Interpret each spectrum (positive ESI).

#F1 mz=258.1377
major, above 40% of base peak	184.064 [C6H10N5S+ loss of C4H10O]; 202.075 [C6H12N5OS+ from *Nc1nc(NCC)nc(S(C)=O)n1]; 240.127 [C10H18N5S+ loss of H2O]; 258.137 [C10H20N5OS+ (precursor)]
moderate, 10-40%	156.087 [C5H10N5O+ loss of C5H10S]
minor, below 10%	114.067 [C4H8N3O+ loss of C6H12N2S]; 185.049 [C6H9N4OS+ from *c1nc(NCC)nc(S(C)=O)n1]; 212.150 [C9H18N5O+ loss of CH2S]; 214.041; 238.040; 242.034; 243.115
Call: Level 2: Terbutrynesulfoxide | C10H19N5OS | [M+H]+ | CCNc1nc(NC(C)(C)C)nc(S(C)=O)n1. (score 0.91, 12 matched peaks). Elutes at 6.1 min.

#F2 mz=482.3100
major, above 40% of base peak	186.112 [C9H16NO3+]
moderate, 10-40%	464.300 [C26H42NO6+ loss of H2O]; 482.311 [C26H44NO7+ (precursor)]
minor, below 10%	230.138 [C11H20NO4+]; 252.159; 446.288 [C26H40NO5+ loss of 2 H2O]
Call: Ion formula C26H44NO7+; adduct and structure open. Confidence 0.99. Elutes at 6.2 min.

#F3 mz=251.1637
major, above 40% of base peak	251.162 [C15H23O3+ (precursor)]
moderate, 10-40%	233.153 [C15H21O2+ loss of H2O]
minor, below 10%	109.101 [C8H13+ loss of C7H10O3]; 123.080 [C8H11O+ loss of C7H12O2]; 133.100 [C10H13+ loss of C5H10O3]; 135.080 [C9H11O+ loss of C6H12O2]; 135.116 [C10H15+ loss of C5H8O3]; 149.096 [C10H13O+ loss of C5H10O2]; 163.111 [C11H15O+ loss of C4H8O2]; 167.070 [C9H11O3+ loss of C6H12]; 173.132 [C13H17+ loss of C2H6O3]; 177.091 [C11H13O2+ loss of C4H10O]; 187.147 [C14H19+ loss of CH2O2 + H2O]; 191.106 [C12H15O2+ loss of C3H8O]; 191.143 [C13H19O+ loss of C2H4O2]; 193.122 [C12H17O2+ loss of C3H6O]; 195.103; 205.122 [C13H17O2+ loss of C2H6O]; 205.158 [C14H21O+ loss of CH2O2]; 207.136; 215.143 [C15H19O+ loss of 2 H2O]; 233.118
Call: Ion formula C15H23O3+; adduct and structure open. Confidence 1.00. Elutes at 6.2 min.

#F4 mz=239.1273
major, above 40% of base peak	179.106 [C11H15O2+ loss of C2H4O2]
moderate, 10-40%	107.085 [C8H11+ loss of C5H8O4]; 133.101 [C10H13+ loss of C3H6O4]; 135.117 [C10H15+ loss of C3H4O4]; 161.096 [C11H13O+ loss of C2H6O3]; 221.116 [C13H17O3+ loss of H2O]; 221.153; 239.126 [C13H19O4+ (precursor)]
minor, below 10%	93.069 [C7H9+ loss of C6H10O4]; 98.059; 137.096 [C9H13O+ loss of C4H6O3]; 151.111 [C10H15O+ loss of C3H4O3]; 165.090 [C10H13O2+ loss of C3H6O2]; 175.111 [C12H15O+ loss of CH2O2 + H2O]; 175.148; 179.069 [C10H11O3+ loss of C3H8O]; 193.122 [C12H17O2+ loss of CH2O2]; 193.158; 197.096; 203.142; 211.075; 211.112
Call: Ion C13H19O4+, likely [M+H]+ of C13H18O4; structure open. Confidence 0.95. Elutes at 6.3 min.

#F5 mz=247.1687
major, above 40% of base peak	247.169 [C16H23O2+ (precursor)]
moderate, 10-40%	189.127 [C13H17O+ loss of C3H6O]; 229.158 [C16H21O+ loss of H2O]
minor, below 10%	59.049 [C3H7O+ loss of C13H16O]; 121.101 [C9H13+ loss of C7H10O2]; 133.101 [C10H13+ loss of C6H10O2]; 135.080 [C9H11O+ loss of C7H12O]; 145.101 [C11H13+ loss of C5H10O2]; 147.080 [C10H11O+ loss of C6H12O]; 173.096 [C12H13O+ loss of C4H10O]; 173.132 [C13H17+ loss of C3H6O2]; 174.140 [C13H18+•]; 177.163 [C13H21+ loss of C3H2O2]; 187.111 [C13H15O+ loss of C3H8O]; 187.148 [C14H19+ loss of C2H4O2]; 191.106 [C12H15O2+ loss of C4H8]; 201.127 [C14H17O+ loss of C2H6O]; 201.163 [C15H21+ loss of CH2O2]; 203.142 [C14H19O+ loss of C2H4O]; 205.122 [C13H17O2+ loss of C3H6]; 205.158 [C14H21O+ loss of C2H2O]; 229.122
Call: Ion formula C16H23O2+; adduct and structure open. Confidence 1.00. Elutes at 6.2 min.

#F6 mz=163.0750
major, above 40% of base peak	105.033 [C7H5O+ loss of C3H6O]; 163.074 [C10H11O2+ (precursor)]
minor, below 10%	135.080; 139.982
Call: Ion formula C10H11O2+; adduct and structure open. Confidence 1.00. Elutes at 6.6 min.

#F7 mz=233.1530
major, above 40% of base peak	233.153 [C15H21O2+ (precursor)]
moderate, 10-40%	173.132 [C13H17+ loss of C2H4O2]
minor, below 10%	95.085 [C7H11+ loss of C8H10O2]; 119.085 [C9H11+ loss of C6H10O2]; 133.101 [C10H13+ loss of C5H8O2]; 145.101 [C11H13+ loss of C4H8O2]; 157.100 [C12H13+ loss of C3H8O2]; 159.080 [C11H11O+ loss of C4H10O]; 159.116 [C12H15+ loss of C3H6O2]; 171.116 [C13H15+ loss of C2H6O2]; 173.096 [C12H13O+ loss of C3H8O]; 175.111 [C12H15O+ loss of C3H6O]; 177.090 [C11H13O2+ loss of C4H8]; 187.111 [C13H15O+ loss of C2H6O]; 187.147 [C14H19+ loss of CH2O2]; 191.106 [C12H15O2+ loss of C3H6]; 191.142 [C13H19O+ loss of C2H2O]; 197.132 [C15H17+ loss of 2 H2O]; 205.121 [C13H17O2+ loss of C2H4]; 215.070; 215.106; 215.142 [C15H19O+ loss of H2O]
Call: Ion formula C15H21O2+; adduct and structure open. Confidence 1.00. Elutes at 6.0 min.

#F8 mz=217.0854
major, above 40% of base peak	217.085 [C13H13O3+ (precursor)]
moderate, 10-40%	147.080 [C10H11O+ loss of C3H2O2]; 157.064 [C11H9O+ loss of C2H4O2]; 171.080 [C12H11O+ loss of CH2O2]; 175.075 [C11H11O2+ loss of C2H2O]; 199.075 [C13H11O2+ loss of H2O]
minor, below 10%	143.085 [C11H11+ loss of C2H2O3]; 145.064 [C10H9O+ loss of C3H4O2]; 149.059 [C9H9O2+ loss of C4H4O]; 157.101; 159.116; 171.115; 173.059 [C11H9O2+ loss of C2H4O]; 175.111; 181.064; 189.090 [C12H13O2+ loss of CO]; 189.127; 199.109; 199.148; 202.073
Call: Ion formula C13H13O3+; adduct and structure open. Confidence 1.00. Elutes at 6.3 min.

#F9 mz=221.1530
major, above 40% of base peak	221.153 [C14H21O2+ (precursor)]
moderate, 10-40%	161.132 [C12H17+ loss of C2H4O2]; 203.143 [C14H19O+ loss of H2O]
minor, below 10%	107.085 [C8H11+ loss of C6H10O2]; 119.085 [C9H11+ loss of C5H10O2]; 121.101 [C9H13+ loss of C5H8O2]; 133.101 [C10H13+ loss of C4H8O2]; 145.101 [C11H13+ loss of C3H8O2]; 147.080 [C10H11O+ loss of C4H10O]; 147.116 [C11H15+ loss of C3H6O2]; 159.117 [C12H15+ loss of C2H6O2]; 161.096 [C11H13O+ loss of C3H8O]; 163.111 [C11H15O+ loss of C3H6O]; 165.091 [C10H13O2+ loss of C4H8]; 175.111 [C12H15O+ loss of C2H6O]; 175.148 [C13H19+ loss of CH2O2]; 179.106 [C11H15O2+ loss of C3H6]; 185.132 [C14H17+ loss of 2 H2O]; 193.065; 203.070; 203.106; 215.048
Call: Ion formula C14H21O2+; adduct and structure open. Confidence 1.00. Elutes at 6.6 min.

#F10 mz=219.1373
major, above 40% of base peak	219.137 [C14H19O2+ (precursor)]
moderate, 10-40%	157.101 [C12H13+ loss of C2H6O2]; 159.116 [C12H15+ loss of C2H4O2]; 201.127 [C14H17O+ loss of H2O]
minor, below 10%	81.069 [C6H9+ loss of C8H10O2]; 105.069 [C8H9+ loss of C6H10O2]; 119.085 [C9H11+ loss of C5H8O2]; 131.085 [C10H11+ loss of C4H8O2]; 145.101 [C11H13+ loss of C3H6O2]; 149.096; 159.080 [C11H11O+ loss of C3H8O]; 161.096 [C11H13O+ loss of C3H6O]; 163.075 [C10H11O2+ loss of C4H8]; 173.096; 173.132 [C13H17+ loss of CH2O2]; 177.091 [C11H13O2+ loss of C3H6]; 177.127 [C12H17O+ loss of C2H2O]; 183.116 [C14H15+ loss of 2 H2O]; 191.142 [C13H19O+ loss of CO]; 201.091
Call: Ion formula C14H19O2+; adduct and structure open. Confidence 1.00. Elutes at 6.1 min.

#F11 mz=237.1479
major, above 40% of base peak	219.137 [C14H19O2+ loss of H2O]; 237.147 [C14H21O3+ (precursor)]
moderate, 10-40%	111.044 [C6H7O2+ loss of C8H14O]; 121.101 [C9H13+ loss of C5H8O3]; 159.116 [C12H15+ loss of C2H6O3]; 177.127 [C12H17O+ loss of C2H4O2]; 179.106 [C11H15O2+ loss of C3H6O]; 191.142 [C13H19O+ loss of CH2O2]; 201.127 [C14H17O+ loss of 2 H2O]
minor, below 10%	81.069 [C6H9+ loss of C8H12O3]; 101.023 [C4H5O3+ loss of C10H16]; 109.101 [C8H13+ loss of C6H8O3]; 119.085 [C9H11+ loss of C5H10O3]; 133.101 [C10H13+ loss of C4H8O3]; 137.132 [C10H17+ loss of C4H4O3]; 149.096 [C10H13O+ loss of C4H8O2]; 161.095 [C11H13O+ loss of C3H8O2]; 163.075 [C10H11O2+ loss of C4H10O]; 167.106 [C10H15O2+ loss of C4H6O]; 173.132 [C13H17+ loss of CH2O2 + H2O]; 177.090 [C11H13O2+ loss of C3H8O]; 181.085 [C10H13O3+ loss of C4H8]
Call: Ion formula C14H21O3+; adduct and structure open. Confidence 1.00. Elutes at 6.1 min.

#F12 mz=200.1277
major, above 40% of base peak	98.023 [C4H4NO2+ loss of C6H14O]; 182.117 [C10H16NO2+ loss of H2O]
moderate, 10-40%	85.101 [C6H13+ loss of C4H5NO3]; 116.034 [C4H6NO3+ loss of C6H12]; 200.127 [C10H18NO3+ (precursor)]
minor, below 10%	99.007 [C4H3O3+ loss of C6H15N]; 102.127 [C6H16N+ loss of C4H2O3]
Call: Ion C10H18NO3+, likely [M+H]+ of C10H17NO3; structure open. Confidence 0.98. Elutes at 6.4 min.
Possible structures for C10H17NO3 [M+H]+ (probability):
- 4-(hexylamino)-4-oxobut-2-enoic acid, CCCCCCNC(=O)C=CC(=O)O: 0.13
- 4-(2-ethylbutylamino)-4-oxobut-2-enoic acid, CCC(CC)CNC(=O)C=CC(=O)O: 0.03
- something else: 0.84

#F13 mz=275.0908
major, above 40% of base peak	215.070 [C13H11O3+ loss of C2H4O2]
moderate, 10-40%	187.075 [C12H11O2+ loss of C3H4O3]; 243.064 [C14H11O4+ loss of CH4O]
minor, below 10%	69.033 [C4H5O+]; 145.064; 163.038 [C9H7O3+ loss of C6H8O2]; 191.034; 197.059 [C13H9O2+ loss of C2H6O3]; 247.095 [C14H15O4+ loss of CO]; 261.075; 275.091 [C15H15O5+ (precursor)]
Call: Ion formula C15H15O5+; adduct and structure open. Confidence 1.00. Elutes at 6.6 min.

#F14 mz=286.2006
major, above 40% of base peak	226.179 [C13H24NO2+ loss of C2H4O2]
moderate, 10-40%	215.128 [C11H19O4+ loss of C4H9N]; 268.101; 268.135; 268.204; 269.186; 283.055
minor, below 10%	114.105; 115.091; 136.146; 142.159 [C9H20N+ loss of C6H8O4]; 173.868; 174.052; 180.175 [C12H22N+ loss of C3H6O4]; 186.866; 209.101; 240.107; 254.082; 258.159
Call: Ion formula C15H28NO4+; adduct and structure open. Confidence 0.96. Elutes at 6.0 min.

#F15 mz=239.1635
major, above 40% of base peak	221.153 [C14H21O2+ loss of H2O]; 239.164 [C14H23O3+ (precursor)]
moderate, 10-40%	95.049 [C6H7O+ loss of C8H16O2]; 179.106 [C11H15O2+ loss of C3H8O]; 211.074; 221.114
minor, below 10%	107.085 [C8H11+ loss of C6H12O3]; 119.085 [C9H11+ loss of C5H12O3]; 121.101 [C9H13+ loss of C5H10O3]; 125.096 [C8H13O+ loss of C6H10O2]; 133.101 [C10H13+ loss of C4H10O3]; 151.111 [C10H15O+ loss of C4H8O2]; 161.132 [C12H17+ loss of C2H6O3]; 175.148 [C13H19+ loss of CH2O2 + H2O]; 179.143 [C12H19O+ loss of C2H4O2]; 181.086 [C10H13O3+ loss of C4H10]; 185.132 [C14H17+ loss of 3 H2O]; 193.121 [C12H17O2+ loss of C2H6O]; 193.158 [C13H21O+ loss of CH2O2]; 197.117 [C11H17O3+ loss of C3H6]; 203.142 [C14H19O+ loss of 2 H2O]; 211.112
Call: Ion C14H23O3+, likely [M+H]+ of C14H22O3; structure open. Confidence 0.78. Elutes at 6.5 min.

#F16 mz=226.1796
major, above 40% of base peak	226.180 [C13H24NO2+ (precursor)]
moderate, 10-40%	163.148 [C12H19+ loss of CH5NO2]; 180.174 [C12H22N+ loss of CH2O2]; 181.158 [C12H21O+ loss of CH3NO]; 198.185 [C12H24NO+ loss of CO]
minor, below 10%	81.069 [C6H9+ loss of C7H15NO2]; 83.085 [C6H11+ loss of C7H13NO2]; 95.085 [C7H11+ loss of C6H13NO2]; 97.064 [C6H9O+ loss of C7H15NO]; 97.101 [C7H13+ loss of C6H11NO2]; 107.085 [C8H11+ loss of C5H13NO2]; 111.080 [C7H11O+ loss of C6H13NO]; 114.091 [C6H12NO+ loss of C7H12O]; 121.101 [C9H13+ loss of C4H11NO2]; 124.112 [C8H14N+ loss of C5H10O2]; 125.096 [C8H13O+ loss of C5H11NO]; 128.107 [C7H14NO+ loss of C6H10O]; 138.127 [C9H16N+ loss of C4H8O2]; 173.132 [C13H17+ loss of 2 H2O + NH3]; 190.158 [C13H20N+ loss of 2 H2O]; 208.169 [C13H22NO+ loss of H2O]; 209.153 [C13H21O2+ loss of NH3]
Call: Ion formula C13H24NO2+; adduct and structure open. Confidence 0.99. Elutes at 6.4 min.

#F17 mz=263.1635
major, above 40% of base peak	221.153 [C14H21O2+ loss of C2H2O]; 263.163 [C16H23O3+ (precursor)]
moderate, 10-40%	245.153 [C16H21O2+ loss of H2O]
minor, below 10%	95.049 [C6H7O+ loss of C10H16O2]; 121.064; 135.080 [C9H11O+ loss of C7H12O2]; 151.074; 175.111; 203.106 [C13H15O2+ loss of C3H8O]; 203.142 [C14H19O+ loss of C2H4O2]; 205.121 [C13H17O2+ loss of C3H6O]; 217.121 [C14H17O2+ loss of C2H6O]; 217.158 [C15H21O+ loss of CH2O2]; 227.142 [C16H19O+ loss of 2 H2O]; 245.117
Call: Ion formula C16H23O3+; adduct and structure open. Confidence 1.00. Elutes at 6.0 min.

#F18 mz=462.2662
major, above 40% of base peak	337.252 [C24H33O+ loss of C2H7NO3S]; 462.267 [C26H40NO4S+ (precursor)]
moderate, 10-40%	126.022 [C2H8NO3S+]; 208.063 [C7H14NO4S+]; 209.132 [C16H17+]; 227.142 [C16H19O+]; 227.178 [C17H23+]; 241.194 [C18H25+]; 319.241 [C24H31+ loss of C2H9NO4S]
minor, below 10%	145.101 [C11H13+]; 159.117 [C12H15+]; 199.148 [C15H19+]; 201.165; 211.149; 213.162 [C16H21+]; 223.147 [C17H19+]; 225.165; 234.081; 293.226; 295.241; 309.256; 352.158
Call: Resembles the [M+H-2H2O]+ spectrum of Taurodeoxycholic acid (CC(CCC(=O)NCCS(=O)(=O)O)C1CCC2C3CCC4CC(O)CCC4(C)C3CC(O)C12C, m/z 464.2829); the precursor differs by -H2. That gives C26H40NO4S+. Treat the relationship as a lead only. Elutes at 6.2 min.

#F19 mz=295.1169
major, above 40% of base peak	263.091 [C14H15O5+ loss of CH4O]; 295.117 [C15H19O6+ (precursor)]
moderate, 10-40%	193.049 [C10H9O4+ loss of C5H10O2]; 237.075 [C12H13O5+ loss of C3H6O]
minor, below 10%	69.033 [C4H5O+]; 73.064; 193.084; 203.070 [C12H11O3+ loss of C3H8O3]; 211.060 [C10H11O5+ loss of C5H8O]; 217.086; 221.080 [C12H13O4+ loss of C3H6O2]; 235.095 [C13H15O4+ loss of C2H4O2]; 235.131; 245.081 [C14H13O4+ loss of CH6O2]; 249.111; 259.169; 277.107 [C15H17O5+ loss of H2O]; 277.142; 277.180; 277.215
Call: Ion C15H19O6+, likely [M+H]+ of C15H18O6; structure open. Confidence 0.85. Elutes at 6.8 min.
Possible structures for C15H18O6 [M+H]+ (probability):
- Erinaceolactone G, COC(=O)CC(C)Cc1c(OC)cc2c(c1O)COC2=O: 0.18
- COc1cc(O)c2c(c1)C1OC(C)(OC)CC1(O)CC2=O: 0.03
- something else: 0.79

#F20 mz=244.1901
major, above 40% of base peak	226.179 [C13H24NO2+ loss of H2O]
moderate, 10-40%	180.174 [C12H22N+ loss of CH2O2 + H2O]
minor, below 10%	163.147 [C12H19+ loss of CH7NO3]; 181.158 [C12H21O+ loss of CH5NO2]; 198.184 [C12H24NO+ loss of CH2O2]; 208.169; 227.163
Call: Ion C13H26NO3+, likely [M+H]+ of C13H25NO3; structure open. Confidence 0.96. Elutes at 6.4 min.
Possible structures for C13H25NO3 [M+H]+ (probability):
- 13-amino-13-oxotridecanoic acid, NC(=O)CCCCCCCCCCCC(=O)O (in silico): 0.21
- something else: 0.79

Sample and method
Source given for the study: environmental samples
Instrument: LTQ Orbitrap Elite
Sample: material: sea spray aerosol on filter
Study: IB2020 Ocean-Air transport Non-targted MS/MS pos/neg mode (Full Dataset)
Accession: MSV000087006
